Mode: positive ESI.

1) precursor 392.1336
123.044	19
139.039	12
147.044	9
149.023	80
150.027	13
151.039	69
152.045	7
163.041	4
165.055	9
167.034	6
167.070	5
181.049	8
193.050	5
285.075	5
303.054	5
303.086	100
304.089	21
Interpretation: The ion is C19H22NO8+. Elutes at 93 s.
Assigned peaks: m/z 303.086 C16H15O6+ (C3H7NO2 lost); m/z 285.075 C16H13O5+; m/z 193.050 C10H9O4+; m/z 181.049 C9H9O4+; m/z 167.070 C9H11O3+; m/z 167.034 C8H7O4+; m/z 165.055 C9H9O3+; m/z 151.039 C8H7O3+; m/z 149.023 C8H5O3+; m/z 147.044 C9H7O2+; m/z 139.039 C7H7O3+; m/z 123.044 C7H7O2+

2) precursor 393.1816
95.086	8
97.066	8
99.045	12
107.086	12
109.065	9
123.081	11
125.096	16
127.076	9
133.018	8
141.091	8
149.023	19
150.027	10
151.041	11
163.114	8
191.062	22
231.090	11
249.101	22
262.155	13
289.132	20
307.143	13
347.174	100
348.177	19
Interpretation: Ion C20H26FN2O5+; neutral C20H25FN2O5, RDBE 9; structure open. Elutes at 173 s.
Assigned peaks: m/z 347.174 C19H25NO5+•; m/z 307.143 C19H19N2O2+ (CH7FO3 lost); m/z 191.062 C10H8FN2O+; m/z 163.114 C8H16FO2+; m/z 151.041 C5H8FO4+; m/z 149.023 C8H5O3+; m/z 141.091 C8H13O2+; m/z 127.076 C7H11O2+; m/z 99.045 C5H7O2+; m/z 95.086 C7H11+

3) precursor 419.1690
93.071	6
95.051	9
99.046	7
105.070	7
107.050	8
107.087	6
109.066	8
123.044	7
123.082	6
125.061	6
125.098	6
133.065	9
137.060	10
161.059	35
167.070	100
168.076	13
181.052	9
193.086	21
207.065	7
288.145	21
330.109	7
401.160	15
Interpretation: C22H27O8+; most likely C22H26O8 as [M+H]+. No structure assigned. Class: Furanoid lignans. Elutes at 175 s.
Assigned peaks: m/z 401.160 C22H25O7+ (H2O lost); m/z 207.065 C11H11O4+; m/z 193.086 C11H13O3+; m/z 167.070 C9H11O3+; m/z 161.059 C10H9O2+; m/z 137.060 C8H9O2+; m/z 133.065 C9H9O+; m/z 123.044 C7H7O2+; m/z 107.050 C7H7O+; m/z 105.070 C8H9+
Possible structures for C22H26O8 [M+H]+ (probability): 3,4-bis[(4-hydroxy-3,5-dimethoxyphenyl)methyl]oxolan-2-one, COc1cc(CC2COC(=O)C2Cc2cc(OC)c(O)c(OC)c2)cc(OC)c1O (in silico) (0.11); none of these (0.89)

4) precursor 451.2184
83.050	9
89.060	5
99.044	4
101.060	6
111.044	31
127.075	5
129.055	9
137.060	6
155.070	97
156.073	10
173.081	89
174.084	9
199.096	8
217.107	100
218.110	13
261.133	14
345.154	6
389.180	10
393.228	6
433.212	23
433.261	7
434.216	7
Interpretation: C20H35O11+; most likely C20H34O11 as [M+H]+. No structure assigned. Class: Carboxylic acids and derivatives. Elutes at 187 s.
Assigned peaks: m/z 389.180 C18H29O9+ (C2H6O2 lost); m/z 345.154 C16H25O8+; m/z 261.133 C12H21O6+; m/z 217.107 C10H17O5+; m/z 199.096 C10H15O4+; m/z 173.081 C8H13O4+; m/z 155.070 C8H11O3+; m/z 137.060 C8H9O2+; m/z 129.055 C6H9O3+; m/z 127.075 C7H11O2+; m/z 111.044 C6H7O2+; m/z 101.060 C5H9O2+; m/z 99.044 C5H7O2+; m/z 89.060 C4H9O2+; m/z 83.050 C5H7O+
Possible structures for C20H34O11 [M+H]+ (probability): O=C(O)CCCCC(=O)OCCOCCOC(=O)CCCCC(=O)OCCOCCO (in silico) (0.08); O=C(CCCCC(=O)OCCOCCOC(=O)CCCCC(=O)OCCO)OCCO (in silico) (0.06); none of these (0.86)

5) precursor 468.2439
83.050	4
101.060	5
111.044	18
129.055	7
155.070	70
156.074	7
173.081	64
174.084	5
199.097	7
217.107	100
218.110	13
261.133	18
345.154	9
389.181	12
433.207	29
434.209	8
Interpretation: C20H38NO11+; most likely C20H34O11 as [M+NH4]+. No structure assigned. Class: Carboxylic acids and derivatives. Elutes at 189 s.
Assigned peaks: m/z 433.207 C20H33O10+ (H2O + NH3 lost); m/z 389.181 C18H29O9+ (C2H9NO2 lost); m/z 261.133 C12H21O6+; m/z 217.107 C10H17O5+; m/z 199.097 C10H15O4+; m/z 173.081 C8H13O4+; m/z 155.070 C8H11O3+; m/z 129.055 C6H9O3+; m/z 111.044 C6H7O2+; m/z 101.060 C5H9O2+; m/z 83.050 C5H7O+
Possible structures for C20H34O11 [M+NH4]+ (probability): O=C(O)CCCCC(=O)OCCOCCOCCOCCOC(=O)CCCCC(=O)O (0.07); O=C(CCCCC(=O)OCCOCCOC(=O)CCCCC(=O)OCCO)OCCO (in silico) (0.05); none of these (0.88)

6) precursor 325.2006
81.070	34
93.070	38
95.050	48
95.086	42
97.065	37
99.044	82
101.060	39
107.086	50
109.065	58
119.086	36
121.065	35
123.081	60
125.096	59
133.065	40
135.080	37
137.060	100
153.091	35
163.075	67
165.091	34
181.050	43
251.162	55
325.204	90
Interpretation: Unknown. Elutes at 191 s.

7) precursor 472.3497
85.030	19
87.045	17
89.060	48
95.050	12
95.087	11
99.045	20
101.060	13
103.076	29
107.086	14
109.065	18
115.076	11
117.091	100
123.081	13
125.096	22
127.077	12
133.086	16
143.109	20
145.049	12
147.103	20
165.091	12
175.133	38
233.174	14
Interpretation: The ion is C22H50NO9+. Class: Organooxygen compounds. Elutes at 202 s.
Assigned peaks: m/z 233.174 C12H25O4+; m/z 175.133 C9H19O3+; m/z 165.091 C10H13O2+; m/z 145.049 C6H9O4+; m/z 133.086 C6H13O3+; m/z 117.091 C6H13O2+; m/z 115.076 C6H11O2+; m/z 109.065 C7H9O+; m/z 107.086 C8H11+; m/z 103.076 C5H11O2+; m/z 101.060 C5H9O2+; m/z 99.045 C5H7O2+; m/z 95.050 C6H7O+; m/z 89.060 C4H9O2+

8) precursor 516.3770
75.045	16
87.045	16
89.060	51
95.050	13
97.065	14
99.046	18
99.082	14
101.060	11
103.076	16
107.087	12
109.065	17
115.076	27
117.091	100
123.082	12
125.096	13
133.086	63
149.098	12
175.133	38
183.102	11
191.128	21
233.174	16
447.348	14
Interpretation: C24H54NO10+; most likely C24H50O10 as [M+NH4]+. No structure assigned. Elutes at 206 s.
Assigned peaks: m/z 233.174 C12H25O4+; m/z 191.128 C9H19O4+; m/z 183.102 C10H15O3+; m/z 175.133 C9H19O3+; m/z 133.086 C6H13O3+; m/z 117.091 C6H13O2+; m/z 115.076 C6H11O2+; m/z 109.065 C7H9O+; m/z 103.076 C5H11O2+; m/z 101.060 C5H9O2+; m/z 97.065 C6H9O+; m/z 95.050 C6H7O+; m/z 89.060 C4H9O2+; m/z 87.045 C4H7O2+; m/z 75.045 C3H7O2+

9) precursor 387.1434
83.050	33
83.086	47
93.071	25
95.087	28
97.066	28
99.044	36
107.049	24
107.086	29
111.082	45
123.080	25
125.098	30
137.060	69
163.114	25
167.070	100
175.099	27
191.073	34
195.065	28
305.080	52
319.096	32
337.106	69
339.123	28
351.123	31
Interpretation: C21H23O7+; most likely C21H22O7 as [M+H]+. No structure assigned. Elutes at 210 s.
Assigned peaks: m/z 351.123 C21H19O5+ (2 H2O lost); m/z 339.123 C20H19O5+ (CH4O2 lost); m/z 337.106 C20H17O5+ (CH6O2 lost); m/z 319.096 C20H15O4+ (CH8O3 lost); m/z 305.080 C19H13O4+ (C2H10O3 lost); m/z 195.065 C10H11O4+; m/z 167.070 C9H11O3+; m/z 137.060 C8H9O2+; m/z 107.086 C8H11+; m/z 107.049 C7H7O+; m/z 99.044 C5H7O2+; m/z 83.086 C6H11+; m/z 83.050 C5H7O+
Possible structures for C21H22O7 [M+H]+ (probability): COc1cc(C2Oc3c(OC)cc(C=CC=O)cc3C2CO)cc(OC)c1O (0.19); COc1cc(CC2C(=O)OCC2Cc2ccc3c(c2)OCO3)cc(OC)c1O (0.06); none of these (0.75)

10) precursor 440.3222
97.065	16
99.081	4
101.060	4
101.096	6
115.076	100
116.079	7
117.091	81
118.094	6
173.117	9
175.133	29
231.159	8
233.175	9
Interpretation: C21H46NO8+; most likely C21H42O8 as [M+NH4]+. No structure assigned. Elutes at 222 s.
Assigned peaks: m/z 233.175 C12H25O4+; m/z 231.159 C12H23O4+; m/z 175.133 C9H19O3+; m/z 173.117 C9H17O3+; m/z 117.091 C6H13O2+; m/z 115.076 C6H11O2+; m/z 101.096 C6H13O+; m/z 101.060 C5H9O2+; m/z 99.081 C6H11O+; m/z 97.065 C6H9O+
Possible structures for C21H42O8 [M+NH4]+ (probability): CC(O)COC(C)COC(C)COC(C)COC(C)COC(C)COCC1CO1 (in silico) (0.13); none of these (0.87)

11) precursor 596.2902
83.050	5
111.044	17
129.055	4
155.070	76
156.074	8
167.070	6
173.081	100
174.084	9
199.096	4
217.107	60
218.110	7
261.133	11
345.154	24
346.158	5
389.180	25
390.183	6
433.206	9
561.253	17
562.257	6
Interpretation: C26H46NO14+; most likely C26H42O14 as [M+NH4]+. No structure assigned. Class: Carboxylic acids and derivatives. Elutes at 227 s.
Assigned peaks: m/z 561.253 C26H41O13+ (H2O + NH3 lost); m/z 433.206 C20H33O10+; m/z 389.180 C18H29O9+; m/z 345.154 C16H25O8+; m/z 261.133 C12H21O6+; m/z 217.107 C10H17O5+; m/z 199.096 C10H15O4+; m/z 173.081 C8H13O4+; m/z 167.070 C9H11O3+; m/z 155.070 C8H11O3+; m/z 129.055 C6H9O3+; m/z 111.044 C6H7O2+; m/z 83.050 C5H7O+
Possible structures for C26H42O14 [M+NH4]+ (probability): O=C(O)CCCCC(=O)OCCOCCOC(=O)CCCCC(=O)OCCOCCOC(=O)CCCCC(=O)O (in silico) (0.19); none of these (0.81)

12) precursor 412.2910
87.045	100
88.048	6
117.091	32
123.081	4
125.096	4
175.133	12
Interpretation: C19H42NO8+; most likely C19H38O8 as [M+NH4]+. No structure assigned. Elutes at 232 s.
Assigned peaks: m/z 175.133 C9H19O3+; m/z 117.091 C6H13O2+; m/z 87.045 C4H7O2+
Possible structures for C19H38O8 [M+NH4]+ (probability): CC(O)COC(C)COC(C)COC(C)COC(C)COC(C)COC=O (in silico) (0.14); CC(COC(C)COC(C)COC(C)COC(C)COC(C)CO)OC=O (in silico) (0.06); none of these (0.80)

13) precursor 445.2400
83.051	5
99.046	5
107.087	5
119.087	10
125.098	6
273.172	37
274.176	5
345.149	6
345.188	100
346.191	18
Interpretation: No confident match or formula. Elutes at 242 s.

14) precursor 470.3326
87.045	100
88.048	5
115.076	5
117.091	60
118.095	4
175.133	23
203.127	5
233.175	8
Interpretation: C22H48NO9+; most likely C22H44O9 as [M+NH4]+. No structure assigned. Elutes at 256 s.
Assigned peaks: m/z 233.175 C12H25O4+; m/z 203.127 C10H19O4+; m/z 175.133 C9H19O3+; m/z 117.091 C6H13O2+; m/z 115.076 C6H11O2+; m/z 87.045 C4H7O2+

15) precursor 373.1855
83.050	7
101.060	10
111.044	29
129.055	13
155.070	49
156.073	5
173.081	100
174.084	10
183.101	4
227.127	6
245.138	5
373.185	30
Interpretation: The ion is C18H29O8+. Elutes at 260 s.
Assigned peaks: m/z 373.185 precursor; m/z 245.138 C12H21O5+; m/z 227.127 C12H19O4+; m/z 183.101 C10H15O3+; m/z 173.081 C8H13O4+; m/z 155.070 C8H11O3+; m/z 129.055 C6H9O3+; m/z 111.044 C6H7O2+; m/z 101.060 C5H9O2+; m/z 83.050 C5H7O+

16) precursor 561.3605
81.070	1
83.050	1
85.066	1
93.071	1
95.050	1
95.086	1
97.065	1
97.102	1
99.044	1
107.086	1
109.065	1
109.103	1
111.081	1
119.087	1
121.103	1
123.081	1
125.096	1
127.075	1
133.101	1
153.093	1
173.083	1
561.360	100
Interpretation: C27H54NaO10+; most likely C27H54O10 as [M+Na]+. No structure assigned. Another ion of the same compound would help confirm this. Elutes at 260 s.
Assigned peaks: m/z 561.360 precursor; m/z 133.101 C10H13+; m/z 127.075 C7H11O2+; m/z 111.081 C7H11O+; m/z 109.065 C7H9O+; m/z 107.086 C8H11+; m/z 99.044 C5H7O2+; m/z 97.102 C7H13+; m/z 97.065 C6H9O+; m/z 95.086 C7H11+; m/z 83.050 C5H7O+; m/z 81.070 C6H9+

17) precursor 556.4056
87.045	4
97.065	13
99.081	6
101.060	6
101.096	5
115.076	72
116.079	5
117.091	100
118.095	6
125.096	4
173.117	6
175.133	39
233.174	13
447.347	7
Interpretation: C27H58NO10+; most likely C27H54O10 as [M+NH4]+. No structure assigned. Elutes at 261 s.
Assigned peaks: m/z 233.174 C12H25O4+; m/z 175.133 C9H19O3+; m/z 173.117 C9H17O3+; m/z 117.091 C6H13O2+; m/z 115.076 C6H11O2+; m/z 101.096 C6H13O+; m/z 101.060 C5H9O2+; m/z 99.081 C6H11O+; m/z 97.065 C6H9O+; m/z 87.045 C4H7O2+

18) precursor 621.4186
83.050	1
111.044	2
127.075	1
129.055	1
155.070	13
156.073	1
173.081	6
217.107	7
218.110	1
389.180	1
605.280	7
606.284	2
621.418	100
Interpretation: [M+Na]+ of C30H62O11: PPG (10), CC(O)COC(C)COC(C)COC(C)COC(C)COC(C)COC(C)COC(C)COC(C)COC(C)CO, or an isomer much like it. Class: Organooxygen compounds. Another ion of the same compound would help confirm this. Elutes at 270 s.
Assigned peaks: m/z 621.418 precursor; m/z 217.107 C10H17O5+; m/z 173.081 C8H13O4+; m/z 155.070 C8H11O3+; m/z 129.055 C6H9O3+; m/z 127.075 C7H11O2+; m/z 111.044 C6H7O2+; m/z 83.050 C5H7O+

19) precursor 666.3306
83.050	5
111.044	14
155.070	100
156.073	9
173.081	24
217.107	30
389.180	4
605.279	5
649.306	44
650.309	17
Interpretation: C30H52NO15+; most likely C30H48O15 as [M+NH4]+. No structure assigned. Elutes at 272 s.
Assigned peaks: m/z 649.306 C30H49O15+ (NH3 lost); m/z 605.279 C28H45O14+ (C2H7NO lost); m/z 389.180 C18H29O9+; m/z 217.107 C10H17O5+; m/z 173.081 C8H13O4+; m/z 155.070 C8H11O3+; m/z 111.044 C6H7O2+; m/z 83.050 C5H7O+
Possible structures for C30H48O15 [M+NH4]+ (probability): O=C1CCCCC(=O)OCCOCCOC(=O)CCCCC(=O)OCCOCCOC(=O)CCCCC(=O)OCCOCCO1 (in silico) (0.21); none of these (0.79)

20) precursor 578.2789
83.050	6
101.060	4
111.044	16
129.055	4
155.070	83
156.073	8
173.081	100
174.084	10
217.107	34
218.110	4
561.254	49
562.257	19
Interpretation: C26H44NO13+; most likely C26H40O13 as [M+NH4]+. No structure assigned. Class: Carboxylic acids and derivatives. Elutes at 273 s.
Assigned peaks: m/z 561.254 C26H41O13+ (NH3 lost); m/z 217.107 C10H17O5+; m/z 173.081 C8H13O4+; m/z 155.070 C8H11O3+; m/z 129.055 C6H9O3+; m/z 111.044 C6H7O2+; m/z 101.060 C5H9O2+; m/z 83.050 C5H7O+

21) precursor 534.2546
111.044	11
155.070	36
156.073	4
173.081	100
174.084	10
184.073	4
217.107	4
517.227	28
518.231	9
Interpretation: C24H40NO12+; most likely C24H36O12 as [M+NH4]+. No structure assigned. Elutes at 273 s.
Assigned peaks: m/z 517.227 C24H37O12+ (NH3 lost); m/z 217.107 C10H17O5+; m/z 173.081 C8H13O4+; m/z 155.070 C8H11O3+; m/z 111.044 C6H7O2+
Possible structures for C24H36O12 [M+NH4]+ (probability): O=C1CCCCC(=O)OCCOC(=O)CCCCC(=O)OCCOC(=O)CCCCC(=O)OCCO1 (in silico) (0.22); none of these (0.78)

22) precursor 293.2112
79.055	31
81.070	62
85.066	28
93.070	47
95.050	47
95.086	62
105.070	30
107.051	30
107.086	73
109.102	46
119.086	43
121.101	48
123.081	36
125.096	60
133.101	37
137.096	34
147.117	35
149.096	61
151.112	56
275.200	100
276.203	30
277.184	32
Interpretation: No annotation. Elutes at 276 s.

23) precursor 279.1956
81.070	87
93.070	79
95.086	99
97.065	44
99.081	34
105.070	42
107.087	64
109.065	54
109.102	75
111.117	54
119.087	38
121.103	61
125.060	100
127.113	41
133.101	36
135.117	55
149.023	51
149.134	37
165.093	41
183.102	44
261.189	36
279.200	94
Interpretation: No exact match. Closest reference: 1-methyl-4-(6-methylhept-5-en-2-yl)-2,3-dioxabicyclo[2.2.2]oct-5-ene, CC(C)=CCCC(C)C12C=CC(C)(CC1)OO2 ([M+H]+ 237.1849), shifted by +42.0106 (+C2H2O). Formula C17H26O3, [M+H]+. The link is tentative. Elutes at 278 s.
Assigned peaks: m/z 135.117 C10H15+; m/z 133.101 C10H13+; m/z 109.102 C8H13+; m/z 109.065 C7H9O+; m/z 105.070 C8H9+; m/z 99.081 C6H11O+; m/z 97.065 C6H9O+; m/z 95.086 C7H11+; m/z 93.070 C7H9+; m/z 81.070 C6H9+

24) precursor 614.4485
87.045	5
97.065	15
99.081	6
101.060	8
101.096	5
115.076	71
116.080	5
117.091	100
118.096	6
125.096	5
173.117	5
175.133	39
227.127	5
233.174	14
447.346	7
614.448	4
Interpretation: C30H64NO11+; most likely C30H60O11 as [M+NH4]+. No structure assigned. Class: Organooxygen compounds. Elutes at 280 s.
Assigned peaks: m/z 614.448 precursor; m/z 233.174 C12H25O4+; m/z 227.127 C12H19O4+; m/z 175.133 C9H19O3+; m/z 173.117 C9H17O3+; m/z 117.091 C6H13O2+; m/z 115.076 C6H11O2+; m/z 101.096 C6H13O+; m/z 101.060 C5H9O2+; m/z 99.081 C6H11O+; m/z 97.065 C6H9O+; m/z 87.045 C4H7O2+
Possible structures for C30H60O11 [M+NH4]+ (probability): CC(O)COC(C)COC(C)COC(C)COC(C)COC(C)COC(C)COC(C)COC(C)COCC1CO1 (in silico) (0.14); CC(CO)OCC(C)OCC(C)OCC(C)OCC(C)OCC(C)OCC(C)OCC(C)OCC(C)OCC1CO1 (in silico) (0.03); none of these (0.83)

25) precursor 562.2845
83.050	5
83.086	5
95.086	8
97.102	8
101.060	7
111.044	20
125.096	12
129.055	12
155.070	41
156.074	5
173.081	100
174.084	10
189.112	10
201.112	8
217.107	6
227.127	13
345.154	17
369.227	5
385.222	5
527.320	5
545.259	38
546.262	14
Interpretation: C26H44NO12+; most likely C26H40O12 as [M+NH4]+. No structure assigned. Elutes at 294 s.
Assigned peaks: m/z 545.259 C26H41O12+ (NH3 lost); m/z 385.222 C20H33O7+; m/z 369.227 C20H33O6+; m/z 345.154 C16H25O8+; m/z 227.127 C12H19O4+; m/z 217.107 C10H17O5+; m/z 201.112 C10H17O4+; m/z 189.112 C9H17O4+; m/z 173.081 C8H13O4+; m/z 155.070 C8H11O3+; m/z 129.055 C6H9O3+; m/z 111.044 C6H7O2+; m/z 101.060 C5H9O2+; m/z 97.102 C7H13+; m/z 95.086 C7H11+; m/z 83.086 C6H11+; m/z 83.050 C5H7O+

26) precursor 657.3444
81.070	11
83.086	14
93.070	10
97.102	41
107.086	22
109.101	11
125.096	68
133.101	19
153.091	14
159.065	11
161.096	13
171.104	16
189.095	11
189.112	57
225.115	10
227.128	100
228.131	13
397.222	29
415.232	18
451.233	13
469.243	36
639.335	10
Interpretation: C33H53O13+; most likely C33H52O13 as [M+H]+. No structure assigned. Class: Carboxylic acids and derivatives. Elutes at 298 s.
Assigned peaks: m/z 639.335 C33H51O12+ (H2O lost); m/z 469.243 C24H37O9+; m/z 451.233 C24H35O8+; m/z 415.232 C21H35O8+; m/z 397.222 C21H33O7+; m/z 227.128 C12H19O4+; m/z 189.112 C9H17O4+; m/z 161.096 C11H13O+; m/z 159.065 C7H11O4+; m/z 153.091 C9H13O2+; m/z 133.101 C10H13+; m/z 109.101 C8H13+; m/z 107.086 C8H11+; m/z 97.102 C7H13+; m/z 93.070 C7H9+; m/z 83.086 C6H11+; m/z 81.070 C6H9+

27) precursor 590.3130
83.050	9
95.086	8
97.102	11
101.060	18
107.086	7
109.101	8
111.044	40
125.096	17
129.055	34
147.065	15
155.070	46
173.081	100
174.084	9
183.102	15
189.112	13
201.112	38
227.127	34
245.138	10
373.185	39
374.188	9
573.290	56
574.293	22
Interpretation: C28H48NO12+; most likely C28H44O12 as [M+NH4]+. No structure assigned. Elutes at 306 s.
Assigned peaks: m/z 573.290 C28H45O12+ (NH3 lost); m/z 373.185 C18H29O8+; m/z 245.138 C12H21O5+; m/z 227.127 C12H19O4+; m/z 201.112 C10H17O4+; m/z 189.112 C9H17O4+; m/z 183.102 C10H15O3+; m/z 173.081 C8H13O4+; m/z 155.070 C8H11O3+; m/z 147.065 C6H11O4+; m/z 129.055 C6H9O3+; m/z 111.044 C6H7O2+; m/z 109.101 C8H13+; m/z 107.086 C8H11+; m/z 101.060 C5H9O2+; m/z 97.102 C7H13+; m/z 95.086 C7H11+; m/z 83.050 C5H7O+

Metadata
Listed for the study as a whole: Homo sapiens, environmental samples
Acquired on: Orbitrap (Q-Exactive)
Study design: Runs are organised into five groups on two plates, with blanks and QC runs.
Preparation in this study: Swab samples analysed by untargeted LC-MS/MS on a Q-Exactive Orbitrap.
Material: swab
